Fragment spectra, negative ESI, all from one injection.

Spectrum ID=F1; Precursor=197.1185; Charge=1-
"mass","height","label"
"197.1185","999","C11H17O3- (precursor)"
"182.0217","58",""
"179.1075","18","C11H15O2- (H2O lost)"
"169.1239","11","C10H17O2- (CO lost)"
"168.1614","8",""
"166.9990","16",""
"153.1286","86","C10H17O- (CO2 lost)"
"153.0926","14","C9H13O2- (C2H4O lost)"
"138.0322","12",""
"137.0975","14","C9H13O- (C2H4O2 lost)"
"125.0969","11","C8H13O- (C3H4O2 lost)"
"86.9597","8",""
"71.0501","11","C4H7O-"
"70.0033","7",""
"69.0346","10","C4H5O-"
"63.0450","9","C2H7O2-"
"57.0345","9","C3H5O-"
$$$$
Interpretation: The ion is C11H17O3-. (p = 1.00). Collision energy 27.5.

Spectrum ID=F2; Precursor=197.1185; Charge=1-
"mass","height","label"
"197.1184","785","C11H17O3- (precursor)"
"182.0225","38",""
"153.1285","999","C10H17O- (CO2 lost)"
"151.1118","33",""
"135.0454","54","C8H7O2- (C3H10O lost)"
$$$$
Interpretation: The ion is C11H17O3-. (p = 0.99). Collision energy 27.5.

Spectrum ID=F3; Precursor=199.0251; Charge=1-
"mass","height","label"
"181.0875","46",""
"155.1076","38",""
"155.0351","367","C7H7O4- (CO2 lost)"
"137.0973","121",""
"137.0246","92","C7H5O3- (CH2O3 lost)"
"127.1128","47",""
"127.0402","999","C6H7O3- (C2O3 lost)"
"111.0816","65",""
"111.0452","727","C6H7O2- (C2O4 lost)"
"109.0295","45","C6H5O2- (C2H2O4 lost)"
"93.0347","77","C6H5O-"
"83.0503","125","C5H7O-"
"81.0346","141","C5H5O-"
"59.0139","79","C2H3O2-"
$$$$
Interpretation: Likely formula C8H8O6 ([M-H]-, ion C8H7O6-). (p = 0.98). Collision energy 27.5.

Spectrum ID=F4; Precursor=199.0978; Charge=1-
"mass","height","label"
"199.0977","92","C10H15O4- (precursor)"
"155.1078","999","C9H15O2- (CO2 lost)"
"137.0972","53","C9H13O- (CH2O3 lost)"
$$$$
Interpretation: The ion is C10H15O4-. (p = 1.00). Collision energy 27.5.

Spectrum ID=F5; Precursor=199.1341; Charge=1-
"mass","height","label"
"199.1342","999","C11H19O3- (precursor)"
"181.1234","26","C11H17O2- (H2O lost)"
"155.1430","7",""
"153.1286","5","C10H17O- (CH2O2 lost)"
"123.0536","6",""
$$$$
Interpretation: The ion is C11H19O3-. (p = 1.00). Collision energy 27.5.

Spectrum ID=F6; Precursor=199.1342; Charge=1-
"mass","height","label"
"199.1342","999","C11H19O3- (precursor)"
"197.1186","18",""
"181.1236","211","C11H17O2- (H2O lost)"
"169.1236","55","C10H17O2- (CH2O lost)"
"163.1129","10","C11H15O- (2 H2O lost)"
$$$$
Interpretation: The ion is C11H19O3-. (p = 1.00). Collision energy 27.5.

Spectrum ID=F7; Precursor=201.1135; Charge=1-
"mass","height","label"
"201.1134","877","C10H17O4- (precursor)"
"183.1027","556","C10H15O3- (H2O lost)"
"139.1129","999","C9H15O- (CH2O3 lost)"
"111.0817","45","C7H11O- (C3H6O3 lost)"
"57.0345","34",""
$$$$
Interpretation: The ion is C10H17O4-. (p = 0.92). Collision energy 27.5.

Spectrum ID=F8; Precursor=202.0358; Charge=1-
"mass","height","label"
"202.0353","96","C7H8NO6- (precursor)"
"184.0252","305","C7H6NO5- (H2O lost)"
"158.0456","36",""
"156.0302","999","C6H6NO4- (CH2O2 lost)"
"140.0353","235","C6H6NO3- (CH2O3 lost)"
"112.0403","178","C5H6NO2- (C2H2O4 lost)"
"110.0246","85","C5H4NO2- (C2H4O4 lost)"
"98.0247","54","C4H4NO2-"
"96.0454","246","C5H6NO-"
"86.0610","63","C4H8NO-"
"82.0296","48","C4H4NO-"
"74.0247","335","C2H4NO2-"
$$$$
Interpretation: The ion is C7H8NO6-. Likely class: Carboxylic acids and derivatives. (p = 1.00). Collision energy 27.5.

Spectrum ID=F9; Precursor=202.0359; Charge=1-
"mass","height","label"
"202.0356","96","C7H8NO6- (precursor)"
"184.0252","333","C7H6NO5- (H2O lost)"
"156.1029","42",""
"156.0303","999","C6H6NO4- (CH2O2 lost)"
"140.0354","204","C6H6NO3- (CH2O3 lost)"
"130.0871","98",""
"112.0404","242","C5H6NO2- (C2H2O4 lost)"
"110.0247","84","C5H4NO2- (C2H4O4 lost)"
"98.0247","43","C4H4NO2-"
"96.0455","249","C5H6NO-"
"86.0611","68","C4H8NO-"
"82.0298","61","C4H4NO-"
"74.0247","335","C2H4NO2-"
$$$$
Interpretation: The ion is C7H8NO6-. Likely class: Carboxylic acids and derivatives. (p = 1.00). Collision energy 27.5.

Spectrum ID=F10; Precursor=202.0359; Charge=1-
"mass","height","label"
"202.0358","71","C7H8NO6- (precursor)"
"184.0251","339","C7H6NO5- (H2O lost)"
"156.0302","999","C6H6NO4- (CH2O2 lost)"
"140.0352","213","C6H6NO3- (CH2O3 lost)"
"112.0403","187","C5H6NO2- (C2H2O4 lost)"
"110.0247","78","C5H4NO2- (C2H4O4 lost)"
"98.0247","57","C4H4NO2-"
"96.0455","254","C5H6NO-"
"86.0611","58","C4H8NO-"
"82.0297","42","C4H4NO-"
"74.0247","371","C2H4NO2-"
$$$$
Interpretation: The ion is C7H8NO6-. Likely class: Carboxylic acids and derivatives. (p = 1.00). Collision energy 27.5.

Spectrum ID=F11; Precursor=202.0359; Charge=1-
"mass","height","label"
"202.0358","90","C7H8NO6- (precursor)"
"184.0252","354","C7H6NO5- (H2O lost)"
"156.0303","999","C6H6NO4- (CH2O2 lost)"
"140.0354","221","C6H6NO3- (CH2O3 lost)"
"130.0873","220",""
"112.0405","221","C5H6NO2- (C2H2O4 lost)"
"110.0247","89","C5H4NO2- (C2H4O4 lost)"
"98.0248","45","C4H4NO2-"
"96.0455","233","C5H6NO-"
"86.0611","70","C4H8NO-"
"82.0299","49","C4H4NO-"
"74.0247","365","C2H4NO2-"
$$$$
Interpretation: The ion is C7H8NO6-. Likely class: Carboxylic acids and derivatives. (p = 1.00). Collision energy 27.5.

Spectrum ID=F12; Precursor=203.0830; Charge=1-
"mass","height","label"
"203.0827","757","C11H11N2O2- (precursor)"
"186.0559","51","C11H8NO2- (NH3 lost)"
"159.0928","207","C10H11N2- (CO2 lost)"
"157.1230","61",""
"142.0661","292","C10H8N- (CH3NO2 lost)"
"131.0462","86",""
"116.0505","999","C8H6N- (*c1c[nH]c2ccccc12)"
"114.0195","106",""
"97.0294","104",""
"88.0403","100",""
"74.0247","414","C2H4NO2- glycinate"
"72.0090","215","C2H2NO2-"
"69.0344","51",""
"59.0137","49",""
$$$$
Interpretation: Tryptophan, C11H12N2O2, [M-H]-, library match (level 2). SMILES NC(Cc1c[nH]c2ccccc12)C(=O)O Stereochemistry is not determined. Compound class: Organoheterocyclic compounds > Indoles and derivatives. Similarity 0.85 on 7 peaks. Collision energy 27.5.

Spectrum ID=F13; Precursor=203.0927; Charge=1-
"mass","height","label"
"203.0928","999","C9H15O5- (precursor)"
"185.0816","46","C9H13O4- (H2O lost)"
"157.0870","389","C8H13O3- (CH2O2 lost)"
"141.0922","370","C8H13O2- (CH2O3 lost)"
"139.0765","26","C8H11O2- (CH2O2 + H2O lost)"
"129.0559","37","C6H9O3- (C3H6O2 lost)"
"123.0816","19","C8H11O- (CH4O4 lost)"
"113.0973","18","C7H13O- (C2H2O4 lost)"
"113.0609","22","C6H9O2- (C3H6O3 lost)"
"87.0087","24","C3H3O3-"
$$$$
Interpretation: The ion is C9H15O5-. (p = 1.00). Collision energy 27.5.

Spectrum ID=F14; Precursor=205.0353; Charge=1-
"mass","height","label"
"205.0358","48","C7H9O7- (precursor)"
"173.0088","61","C6H5O6- (CH4O lost)"
"154.9988","58",""
"143.0351","115","C6H7O4- (CH2O3 lost)"
"111.0088","999","C5H3O3- (C2H6O4 lost)"
"99.0452","31",""
"87.0087","302","C3H3O3-"
"85.0295","109","C4H5O2-"
"73.0295","31",""
"72.9931","122","C2HO3-"
"67.0189","31",""
$$$$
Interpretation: Likely formula C7H10O7 ([M-H]-, ion C7H9O7-). Likely class: Carboxylic acids and derivatives. (p = 1.00). Collision energy 27.5.

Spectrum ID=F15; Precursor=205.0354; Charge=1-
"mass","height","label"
"205.0355","69","C7H9O7- (precursor)"
"173.0090","51","C6H5O6- (CH4O lost)"
"154.9985","35",""
"145.0139","34",""
"143.0350","119","C6H7O4- (CH2O3 lost)"
"125.0245","54","C6H5O3- (CH4O4 lost)"
"111.0087","999","C5H3O3- (C2H6O4 lost)"
"101.0246","40","C4H5O3-"
"99.0454","42","C5H7O2-"
"87.0087","316","C3H3O3-"
"85.0294","37",""
"73.0295","35",""
"72.9931","85","C2HO3-"
$$$$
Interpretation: Likely formula C7H10O7 ([M-H]-, ion C7H9O7-). Likely class: Carboxylic acids and derivatives. (p = 1.00). Collision energy 27.5.

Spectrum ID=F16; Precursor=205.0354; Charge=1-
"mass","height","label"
"205.0354","490","C7H9O7- (precursor)"
"187.0248","589","C7H7O6- (H2O lost)"
"145.0142","665","C5H5O5- (C2H4O2 lost)"
"143.0350","213","C6H7O4- (CH2O3 lost)"
"127.0400","35",""
"125.0244","999","C6H5O3- (CH4O4 lost)"
"115.0399","227","C5H7O3- (C2H2O4 lost)"
"111.0087","46","C5H3O3- (C2H6O4 lost)"
"101.0244","433","C4H5O3-"
"99.0451","448","C5H7O2-"
"87.0087","45","C3H3O3-"
"85.0294","168","C4H5O2-"
"71.0502","60","C4H7O-"
$$$$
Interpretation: The ion is C7H9O7-. Likely class: Carboxylic acids and derivatives. (p = 1.00). Collision energy 27.5.

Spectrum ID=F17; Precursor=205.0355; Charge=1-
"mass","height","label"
"205.0355","76","C7H9O7- (precursor)"
"173.0091","83","C6H5O6- (CH4O lost)"
"154.9987","88",""
"145.0142","51","C5H5O5- (C2H4O2 lost)"
"143.0351","115","C6H7O4- (CH2O3 lost)"
"125.0245","67","C6H5O3- (CH4O4 lost)"
"111.0088","999","C5H3O3- (C2H6O4 lost)"
"101.0244","39",""
"99.0451","48","C5H7O2-"
"87.0087","219","C3H3O3-"
"85.0295","64","C4H5O2-"
"72.9930","174","C2HO3-"
"67.0188","32",""
$$$$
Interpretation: Likely formula C7H10O7 ([M-H]-, ion C7H9O7-). Likely class: Carboxylic acids and derivatives. (p = 0.99). Collision energy 27.5.

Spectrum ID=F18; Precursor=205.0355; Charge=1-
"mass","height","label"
"205.0354","534","C7H9O7- (precursor)"
"187.0249","428","C7H7O6- (H2O lost)"
"173.0090","58","C6H5O6- (CH4O lost)"
"154.9986","46",""
"145.0143","644","C5H5O5- (C2H4O2 lost)"
"143.0353","206","C6H7O4- (CH2O3 lost)"
"125.0244","999","C6H5O3- (CH4O4 lost)"
"115.0399","222","C5H7O3- (C2H2O4 lost)"
"111.0088","355","C5H3O3- (C2H6O4 lost)"
"101.0243","403","C4H5O3-"
"99.0451","412","C5H7O2-"
"85.0295","160","C4H5O2-"
"72.9930","110","C2HO3-"
"71.0501","52","C4H7O-"
$$$$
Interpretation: The ion is C7H9O7-. Likely class: Carboxylic acids and derivatives. (p = 1.00). Collision energy 27.5.

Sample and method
Study organism: Coptis chinensis
Instrument: Q Exactive
Project: Reference metabolome of Coptis chinensis, several tissues, redundant spectra removed
